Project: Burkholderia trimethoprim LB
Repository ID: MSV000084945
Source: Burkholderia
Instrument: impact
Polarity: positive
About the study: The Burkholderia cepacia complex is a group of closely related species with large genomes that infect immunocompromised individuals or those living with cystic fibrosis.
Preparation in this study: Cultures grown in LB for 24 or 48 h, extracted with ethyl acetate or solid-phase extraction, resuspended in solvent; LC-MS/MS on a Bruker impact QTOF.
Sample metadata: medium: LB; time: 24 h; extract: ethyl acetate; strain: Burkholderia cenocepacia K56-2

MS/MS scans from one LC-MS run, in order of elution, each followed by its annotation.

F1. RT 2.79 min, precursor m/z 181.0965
# major [above 40% of base peak]
181.0969 [C9H13N2O2+ precursor]
# moderate [10-40%]
125.0702 [C6H9N2O+ loss of C3H4O] / 155.1172
# minor [below 10%]
70.0650 [C4H8N+] / 84.0439 [C4H6NO+ loss of C5H7NO] / 126.0735 / 127.1234 / 153.1022 [C8H13N2O+ loss of CO] / 179.1533
What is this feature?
Ion formula C9H13N2O2+; adduct and structure open.

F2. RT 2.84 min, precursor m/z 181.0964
# major [above 40% of base peak]
181.0968 [C9H13N2O2+ precursor]
# moderate [10-40%]
70.0648 [C4H8N+] / 125.0705 [C6H9N2O+ loss of C3H4O] / 155.1176
# minor [below 10%]
84.0446 [C4H6NO+ loss of C5H7NO] / 126.0741 / 127.1228 / 153.1021 [C8H13N2O+ loss of CO] / 179.1538
What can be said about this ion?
Ion formula C9H13N2O2+; adduct and structure open.

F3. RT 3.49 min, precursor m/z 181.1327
# major [above 40% of base peak]
111.0914 [C6H11N2+ loss of C4H6O] / 181.1330 [C10H17N2O+ precursor]
# minor [below 10%]
69.0446 [C3H5N2+] / 95.0594 [C5H7N2+ loss of C5H10O] / 96.0677 / 127.1218 [C7H15N2+ loss of C3H2O] / 155.1165 [C8H15N2O+ loss of C2H2] / 179.1530
Best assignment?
Ion C10H17N2O+, likely [M+H]+ of C10H16N2O; structure open.

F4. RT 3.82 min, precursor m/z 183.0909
# major [above 40% of base peak]
183.0909 [C12H11N2+ precursor]
# moderate [10-40%]
115.0540 [C9H7+ loss of C3H4N2] / 181.1334
# minor [below 10%]
91.0538 [C7H7+ loss of C5H4N2] / 111.0913 / 142.0644 [C10H8N+ loss of C2H3N] / 160.0509
Best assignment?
Ion formula C12H11N2+; adduct and structure open.

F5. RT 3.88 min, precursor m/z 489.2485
# major [above 40% of base peak]
245.1285 [C14H17N2O2+]
# moderate [10-40%]
120.0802 [C8H10N+] / 246.1313
# minor [below 10%]
70.0649 [C4H8N+] / 154.0732 / 217.1345 / 264.1021
Identity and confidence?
Ion formula C28H33N4O4+; adduct and structure open. Likely class: Carboxylic acids and derivatives.
